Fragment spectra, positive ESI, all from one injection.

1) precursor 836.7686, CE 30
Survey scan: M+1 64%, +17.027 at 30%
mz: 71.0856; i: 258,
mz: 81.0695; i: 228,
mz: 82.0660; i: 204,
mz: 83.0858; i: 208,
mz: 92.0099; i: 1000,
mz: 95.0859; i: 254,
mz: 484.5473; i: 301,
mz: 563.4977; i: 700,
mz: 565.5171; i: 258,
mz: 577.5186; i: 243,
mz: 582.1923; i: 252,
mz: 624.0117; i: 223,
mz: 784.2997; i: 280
Ion C52H102NO6+, likely [M+NH4]+ of C52H98O6; structure open. Class: Glycerolipids. Estimated probability 1.00. Retention time: 16.4 min.
Fragment ions: 71.0856: C5H11+; 81.0695: C6H9+; 83.0858: C6H11+; 95.0859: C7H11+; 565.5171: C36H69O4+; 577.5186: C37H69O4+

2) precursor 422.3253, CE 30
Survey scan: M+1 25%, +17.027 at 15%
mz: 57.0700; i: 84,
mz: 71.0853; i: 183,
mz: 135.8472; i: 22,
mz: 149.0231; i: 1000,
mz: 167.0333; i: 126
Ion C25H44NO4+, likely [M+NH4]+ of C25H40O4; structure open. Class: Benzene and substituted derivatives. Estimated probability 0.94. Retention time: 14.7 min.
Fragment ions: 57.0700: C4H9+; 71.0853: C5H11+; 149.0231: C8H5O3+; 167.0333: C8H7O4+

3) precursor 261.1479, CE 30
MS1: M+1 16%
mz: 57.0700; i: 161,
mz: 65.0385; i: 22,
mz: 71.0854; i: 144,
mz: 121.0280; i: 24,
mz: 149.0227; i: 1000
The ion is C16H21O3+. Class: Benzene and substituted derivatives. Estimated probability 1.00. Retention time: 15.6 min.
Fragment ions: 57.0700: C4H9+; 71.0854: C5H11+ (loss of C11H10O3); 149.0227: C8H5O3+ (loss of C8H16)

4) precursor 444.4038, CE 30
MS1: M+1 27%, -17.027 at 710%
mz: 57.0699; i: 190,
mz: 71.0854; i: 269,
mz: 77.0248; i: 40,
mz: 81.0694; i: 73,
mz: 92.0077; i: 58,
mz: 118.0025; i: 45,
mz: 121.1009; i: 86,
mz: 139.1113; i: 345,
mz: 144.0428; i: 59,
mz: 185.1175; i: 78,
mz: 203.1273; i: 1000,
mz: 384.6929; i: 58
Ion C26H54NO4+, likely [M+NH4]+ of C26H50O4; structure open. Estimated probability 0.92. Retention time: 17.8 min.
Fragment ions: 57.0699: C4H9+; 71.0854: C5H11+; 81.0694: C6H9+; 121.1009: C9H13+; 139.1113: C9H15O+; 185.1175: C10H17O3+; 203.1273: C10H19O4+
Candidates for C26H50O4 [M+NH4]+, with the chance of each: bis (2ethylhexyl) sebacate, CCCCC(CC)COC(=O)CCCCCCCCC(=O)OCC(CC)CCCC: 22%; Dioctyl sebacate, CCCCCCCCOC(=O)CCCCCCCCC(=O)OCCCCCCCC: 8%; something else: 70%

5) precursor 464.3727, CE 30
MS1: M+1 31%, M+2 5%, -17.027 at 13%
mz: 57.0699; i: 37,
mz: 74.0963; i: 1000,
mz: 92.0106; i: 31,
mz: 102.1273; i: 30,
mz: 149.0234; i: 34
Ion formula probably C28H50NO4+. Estimated probability 0.78. Retention time: 13.8 min.
Fragment ions: 74.0963: C4H12N+

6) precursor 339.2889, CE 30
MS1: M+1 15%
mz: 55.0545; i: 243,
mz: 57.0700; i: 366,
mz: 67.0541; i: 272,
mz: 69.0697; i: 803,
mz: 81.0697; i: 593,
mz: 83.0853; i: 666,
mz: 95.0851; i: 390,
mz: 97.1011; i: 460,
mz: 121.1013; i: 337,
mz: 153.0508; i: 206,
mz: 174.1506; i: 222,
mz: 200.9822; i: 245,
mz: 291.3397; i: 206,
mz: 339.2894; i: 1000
The ion is C21H39O3+. Possibly formed in the source. Estimated probability 1.00. Retention time: 18.0 min.
Fragment ions: 55.0545: C4H7+; 57.0700: C4H9+; 67.0541: C5H7+; 69.0697: C5H9+; 81.0697: C6H9+; 83.0853: C6H11+; 95.0851: C7H11+; 97.1011: C7H13+; 121.1013: C9H13+; 339.2894: C21H39O3+ (precursor)

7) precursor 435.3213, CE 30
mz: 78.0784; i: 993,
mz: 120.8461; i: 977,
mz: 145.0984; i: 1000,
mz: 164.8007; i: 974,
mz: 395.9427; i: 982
Unknown. Retention time: 17.6 min.

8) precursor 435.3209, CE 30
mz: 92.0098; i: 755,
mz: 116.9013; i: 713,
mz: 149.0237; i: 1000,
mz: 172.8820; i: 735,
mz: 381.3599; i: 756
Unknown. Retention time: 15.6 min.

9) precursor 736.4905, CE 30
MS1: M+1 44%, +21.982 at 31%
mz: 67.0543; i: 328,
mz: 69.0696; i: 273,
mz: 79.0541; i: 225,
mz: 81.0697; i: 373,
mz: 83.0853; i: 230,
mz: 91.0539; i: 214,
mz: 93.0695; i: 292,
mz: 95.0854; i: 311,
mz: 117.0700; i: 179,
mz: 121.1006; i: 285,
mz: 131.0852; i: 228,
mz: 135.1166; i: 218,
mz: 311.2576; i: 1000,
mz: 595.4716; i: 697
The ion is C41H71NO8P+. Class: Glycerophospholipids. Estimated probability 1.00. Retention time: 17.9 min.
Fragment ions: 67.0543: C5H7+; 69.0696: C5H9+; 79.0541: C6H7+; 81.0697: C6H9+; 83.0853: C6H11+; 91.0539: C7H7+; 93.0695: C7H9+; 95.0854: C7H11+; 117.0700: C9H9+; 121.1006: C9H13+; 131.0852: C10H11+; 135.1166: C10H15+; 311.2576: C19H35O3+; 595.4716: C39H63O4+ (loss of C2H8NO4P)

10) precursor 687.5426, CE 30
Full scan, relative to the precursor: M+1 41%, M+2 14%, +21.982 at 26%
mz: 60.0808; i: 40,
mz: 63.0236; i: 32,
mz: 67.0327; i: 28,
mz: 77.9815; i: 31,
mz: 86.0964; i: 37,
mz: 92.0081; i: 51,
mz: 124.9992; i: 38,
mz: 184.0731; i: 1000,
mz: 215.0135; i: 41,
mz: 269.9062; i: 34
sphingomyelin; SM 33:2;O2; C38H75N2O6P; [M+H]+. Retention time: 17.6 min.
Fragment ions: 60.0808: C3H10N+; 184.0731: C5H15NO4P+

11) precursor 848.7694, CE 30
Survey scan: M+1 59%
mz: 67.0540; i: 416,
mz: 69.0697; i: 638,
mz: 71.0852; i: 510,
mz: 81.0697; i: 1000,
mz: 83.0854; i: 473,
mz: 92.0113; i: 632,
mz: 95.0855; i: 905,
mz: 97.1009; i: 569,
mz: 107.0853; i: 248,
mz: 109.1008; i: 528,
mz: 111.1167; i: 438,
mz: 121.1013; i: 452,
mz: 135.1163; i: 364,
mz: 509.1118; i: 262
Ion C53H102NO6+, likely [M+NH4]+ of C53H98O6; structure open. Class: Glycerolipids. Estimated probability 0.96. Retention time: 16.8 min.
Fragment ions: 67.0540: C5H7+; 69.0697: C5H9+; 71.0852: C5H11+; 81.0697: C6H9+; 83.0854: C6H11+; 95.0855: C7H11+; 97.1009: C7H13+; 107.0853: C8H11+; 109.1008: C8H13+; 111.1167: C8H15+; 121.1013: C9H13+; 135.1163: C10H15+

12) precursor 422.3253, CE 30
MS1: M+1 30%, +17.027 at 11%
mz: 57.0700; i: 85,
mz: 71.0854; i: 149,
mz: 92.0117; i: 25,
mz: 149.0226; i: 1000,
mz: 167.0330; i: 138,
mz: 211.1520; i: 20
Ion C25H44NO4+, likely [M+NH4]+ of C25H40O4; structure open. Estimated probability 0.94. Retention time: 15.4 min.
Fragment ions: 57.0700: C4H9+; 71.0854: C5H11+; 149.0226: C8H5O3+; 167.0330: C8H7O4+

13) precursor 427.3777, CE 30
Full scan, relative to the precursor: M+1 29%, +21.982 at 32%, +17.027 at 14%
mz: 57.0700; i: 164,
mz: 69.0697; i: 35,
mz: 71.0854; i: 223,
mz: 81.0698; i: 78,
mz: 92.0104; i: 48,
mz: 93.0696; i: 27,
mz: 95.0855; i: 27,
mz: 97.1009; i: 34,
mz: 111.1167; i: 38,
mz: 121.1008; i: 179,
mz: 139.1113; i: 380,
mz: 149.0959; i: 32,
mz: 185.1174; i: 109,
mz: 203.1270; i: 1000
Ion C26H51O4+, likely [M+H]+ of C26H50O4; structure open. Estimated probability 0.97. Retention time: 17.9 min.
Fragment ions: 57.0700: C4H9+; 71.0854: C5H11+; 81.0698: C6H9+; 121.1008: C9H13+; 139.1113: C9H15O+; 185.1174: C10H17O3+; 203.1270: C10H19O4+
Candidates for C26H50O4 [M+H]+, with the chance of each: bis (2ethylhexyl) sebacate, CCCCC(CC)COC(=O)CCCCCCCCC(=O)OCC(CC)CCCC: 11%; Dioctyl sebacate, CCCCCCCCOC(=O)CCCCCCCCC(=O)OCCCCCCCC: 8%; something else: 81%

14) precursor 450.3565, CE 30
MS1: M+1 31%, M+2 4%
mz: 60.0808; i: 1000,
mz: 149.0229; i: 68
The ion is C27H48NO4+. Estimated probability 0.97. Retention time: 14.5 min.
Fragment ions: 60.0808: C3H10N+; 149.0229: C8H5O3+

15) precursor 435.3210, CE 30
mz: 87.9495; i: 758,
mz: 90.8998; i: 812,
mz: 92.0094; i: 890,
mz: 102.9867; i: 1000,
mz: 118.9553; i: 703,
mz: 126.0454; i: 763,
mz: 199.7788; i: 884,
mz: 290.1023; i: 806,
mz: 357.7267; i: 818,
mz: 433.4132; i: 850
Unassigned. Retention time: 14.8 min.

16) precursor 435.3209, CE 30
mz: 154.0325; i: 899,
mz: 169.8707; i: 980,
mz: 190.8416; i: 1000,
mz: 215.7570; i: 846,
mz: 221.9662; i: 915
No annotation. Retention time: 16.0 min.

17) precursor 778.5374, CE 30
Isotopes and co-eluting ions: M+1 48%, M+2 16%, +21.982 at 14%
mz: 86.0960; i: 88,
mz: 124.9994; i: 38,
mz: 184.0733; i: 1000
Ion C44H77NO8P+, likely [M+H]+ of C44H76NO8P; structure open. Class: Glycerophospholipids. Estimated probability 0.97. Retention time: 17.6 min.
Fragment ions: 86.0960: C5H12N+; 184.0733: C5H15NO4P+

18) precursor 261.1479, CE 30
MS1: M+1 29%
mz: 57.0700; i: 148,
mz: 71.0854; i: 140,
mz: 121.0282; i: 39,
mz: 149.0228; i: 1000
The ion is C16H21O3+. Class: Benzene and substituted derivatives. Estimated probability 1.00. Retention time: 14.7 min.
Fragment ions: 57.0700: C4H9+; 71.0854: C5H11+ (loss of C11H10O3); 149.0228: C8H5O3+ (loss of C8H16)

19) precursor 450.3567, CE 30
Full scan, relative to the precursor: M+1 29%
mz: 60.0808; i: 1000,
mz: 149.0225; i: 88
The ion is C27H48NO4+. Estimated probability 0.97. Retention time: 16.1 min.
Fragment ions: 60.0808: C3H10N+; 149.0225: C8H5O3+

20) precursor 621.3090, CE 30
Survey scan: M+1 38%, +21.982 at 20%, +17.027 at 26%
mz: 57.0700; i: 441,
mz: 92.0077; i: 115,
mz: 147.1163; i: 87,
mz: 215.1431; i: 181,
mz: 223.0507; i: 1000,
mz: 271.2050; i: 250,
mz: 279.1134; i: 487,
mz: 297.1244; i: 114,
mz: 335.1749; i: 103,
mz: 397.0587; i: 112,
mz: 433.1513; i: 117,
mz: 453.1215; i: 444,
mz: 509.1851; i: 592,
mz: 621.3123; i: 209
Ion C33H51O7P2+, likely [M+H]+ of C33H50O7P2; structure open. Class: Benzene and substituted derivatives. Estimated probability 0.92. Retention time: 15.2 min.
Fragment ions: 57.0700: C4H9+; 147.1163: C11H15+; 215.1431: C15H19O+; 223.0507: C11H12O3P+; 271.2050: C19H27O+; 279.1134: C15H20O3P+; 297.1244: C15H22O4P+; 335.1749: C12H33O6P2+; 397.0587: C17H19O7P2+; 433.1513: C19H31O7P2+ (loss of C14H20); 453.1215: C21H27O7P2+ (loss of C12H24); 509.1851: C25H35O7P2+ (loss of C8H16); 621.3123: C33H51O7P2+ (precursor)
Candidates for C33H50O7P2 [M+H]+, with the chance of each: CC(C)(C)c1ccc(OP2OCC3(CO2)COP(=O)(Oc2ccc(C(C)(C)C)cc2C(C)(C)C)OC3)c(C(C)(C)C)c1: 30%; CC(C)(C)c1ccc(OP2(=O)OCC3(CO2)COP(=O)(c2ccc(C(C)(C)C)cc2C(C)(C)C)OC3)c(C(C)(C)C)c1 (in silico): 4%; something else: 66%

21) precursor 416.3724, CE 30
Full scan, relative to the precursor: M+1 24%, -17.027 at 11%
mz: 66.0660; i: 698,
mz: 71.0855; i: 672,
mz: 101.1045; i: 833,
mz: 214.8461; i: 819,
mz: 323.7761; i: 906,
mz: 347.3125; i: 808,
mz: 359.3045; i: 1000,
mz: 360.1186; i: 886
Unknown. Retention time: 14.9 min.

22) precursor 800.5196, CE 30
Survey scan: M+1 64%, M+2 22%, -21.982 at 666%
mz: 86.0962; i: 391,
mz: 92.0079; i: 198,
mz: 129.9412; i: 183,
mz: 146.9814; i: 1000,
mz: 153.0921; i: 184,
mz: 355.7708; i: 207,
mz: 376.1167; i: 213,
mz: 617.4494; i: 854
[M+Na]+ of PC 36:6, C44H76NO8P. This ion alone may not settle the call. Estimated probability 0.90. Retention time: 17.6 min.
Fragment ions: 86.0962: C5H12N+; 146.9814: C2H5NaO4P+; 617.4494: C32H67NaO7P+ (loss of C12H9NO)

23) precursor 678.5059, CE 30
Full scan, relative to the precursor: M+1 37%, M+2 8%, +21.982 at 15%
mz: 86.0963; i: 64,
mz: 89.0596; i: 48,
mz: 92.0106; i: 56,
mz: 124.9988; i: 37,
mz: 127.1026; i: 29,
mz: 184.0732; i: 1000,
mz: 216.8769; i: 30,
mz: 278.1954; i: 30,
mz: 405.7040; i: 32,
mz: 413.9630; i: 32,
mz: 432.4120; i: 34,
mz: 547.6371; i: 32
phosphatidylcholine; PC 28:0; C36H72NO8P; [M+H]+. Retention time: 18.0 min.
Fragment ions: 86.0963: C5H12N+; 184.0732: C5H15NO4P+

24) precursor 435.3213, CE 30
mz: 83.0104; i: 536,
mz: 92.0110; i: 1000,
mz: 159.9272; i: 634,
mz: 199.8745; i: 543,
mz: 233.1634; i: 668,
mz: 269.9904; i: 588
Unassigned. Retention time: 16.8 min.

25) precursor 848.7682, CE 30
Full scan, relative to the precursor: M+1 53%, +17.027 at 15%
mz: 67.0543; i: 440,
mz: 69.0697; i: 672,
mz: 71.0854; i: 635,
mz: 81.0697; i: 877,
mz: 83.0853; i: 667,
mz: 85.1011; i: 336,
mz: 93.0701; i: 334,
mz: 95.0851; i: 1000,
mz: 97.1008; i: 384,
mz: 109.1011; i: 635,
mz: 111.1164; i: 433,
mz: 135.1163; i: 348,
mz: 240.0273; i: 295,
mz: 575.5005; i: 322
The ion is C53H102NO6+. Class: Glycerolipids. Estimated probability 1.00. Retention time: 15.0 min.
Fragment ions: 67.0543: C5H7+; 69.0697: C5H9+; 71.0854: C5H11+; 81.0697: C6H9+; 83.0853: C6H11+; 85.1011: C6H13+; 93.0701: C7H9+; 95.0851: C7H11+; 97.1008: C7H13+; 109.1011: C8H13+; 111.1164: C8H15+; 135.1163: C10H15+; 575.5005: C37H67O4+

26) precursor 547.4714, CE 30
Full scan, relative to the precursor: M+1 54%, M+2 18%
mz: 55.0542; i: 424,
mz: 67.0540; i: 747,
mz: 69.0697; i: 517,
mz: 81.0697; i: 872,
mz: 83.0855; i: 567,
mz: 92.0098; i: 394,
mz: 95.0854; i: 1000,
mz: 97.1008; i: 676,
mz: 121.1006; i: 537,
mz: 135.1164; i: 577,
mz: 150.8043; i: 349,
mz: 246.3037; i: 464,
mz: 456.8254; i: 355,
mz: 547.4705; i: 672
The ion is C35H63O4+. Class: Glycerolipids. Estimated probability 0.97. Retention time: 17.9 min.
Fragment ions: 55.0542: C4H7+; 67.0540: C5H7+; 69.0697: C5H9+; 81.0697: C6H9+; 83.0855: C6H11+; 95.0854: C7H11+; 97.1008: C7H13+; 121.1006: C9H13+; 135.1164: C10H15+; 547.4705: C35H63O4+ (precursor)

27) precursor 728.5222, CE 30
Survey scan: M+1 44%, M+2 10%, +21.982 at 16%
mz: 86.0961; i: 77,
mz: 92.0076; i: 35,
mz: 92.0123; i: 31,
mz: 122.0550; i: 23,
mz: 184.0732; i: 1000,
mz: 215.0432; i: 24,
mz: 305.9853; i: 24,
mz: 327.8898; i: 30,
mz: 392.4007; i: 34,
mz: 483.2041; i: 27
Lipid: PC 32:3 (C40H74NO8P, [M+H]+). Retention time: 17.7 min.
Fragment ions: 86.0961: C5H12N+; 184.0732: C5H15NO4P+

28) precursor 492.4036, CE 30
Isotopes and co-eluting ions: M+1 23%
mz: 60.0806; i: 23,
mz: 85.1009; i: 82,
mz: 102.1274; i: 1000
Ion formula probably C30H54NO4+. Estimated probability 0.81. Retention time: 14.6 min.
Fragment ions: 85.1009: C6H13+

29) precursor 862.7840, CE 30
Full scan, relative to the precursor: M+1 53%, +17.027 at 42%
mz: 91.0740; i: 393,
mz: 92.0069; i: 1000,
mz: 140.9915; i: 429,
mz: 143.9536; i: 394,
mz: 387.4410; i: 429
Not annotated. Retention time: 16.4 min.

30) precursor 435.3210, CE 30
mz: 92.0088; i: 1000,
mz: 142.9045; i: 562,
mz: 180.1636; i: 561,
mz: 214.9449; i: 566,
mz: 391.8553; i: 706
Not annotated. Retention time: 15.9 min.

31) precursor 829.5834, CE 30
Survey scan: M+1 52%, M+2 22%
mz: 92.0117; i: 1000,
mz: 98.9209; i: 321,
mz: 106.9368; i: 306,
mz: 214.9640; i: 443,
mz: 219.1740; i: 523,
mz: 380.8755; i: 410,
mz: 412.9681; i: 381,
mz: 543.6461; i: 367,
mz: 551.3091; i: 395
No confident match or formula. Retention time: 16.4 min.

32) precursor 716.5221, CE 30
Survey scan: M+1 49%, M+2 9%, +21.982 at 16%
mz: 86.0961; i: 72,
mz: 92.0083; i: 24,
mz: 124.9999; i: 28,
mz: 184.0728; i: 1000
The ion is C39H75NO8P+. Class: Glycerophospholipids. Estimated probability 0.99. Retention time: 17.8 min.
Fragment ions: 86.0961: C5H12N+; 184.0728: C5H15NO4P+

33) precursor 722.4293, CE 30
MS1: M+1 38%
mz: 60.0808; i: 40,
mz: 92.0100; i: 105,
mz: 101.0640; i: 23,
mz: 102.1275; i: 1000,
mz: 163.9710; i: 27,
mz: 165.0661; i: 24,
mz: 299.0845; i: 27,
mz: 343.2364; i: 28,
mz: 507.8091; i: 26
Unknown. Retention time: 15.1 min.

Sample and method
Species: Mus musculus
Acquired on: Thermo Q Exactive Orbitrap
Preparation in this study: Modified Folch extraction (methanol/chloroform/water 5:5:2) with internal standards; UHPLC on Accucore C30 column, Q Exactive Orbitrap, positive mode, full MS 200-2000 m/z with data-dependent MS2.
Dose: 100 uM
Material: differentiated adipocytes (cultured cells)
Time: 96 h
Strain: 3T3-L1
Treatment: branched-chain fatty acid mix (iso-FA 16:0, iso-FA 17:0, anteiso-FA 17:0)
Genotype: wild type
Dataset: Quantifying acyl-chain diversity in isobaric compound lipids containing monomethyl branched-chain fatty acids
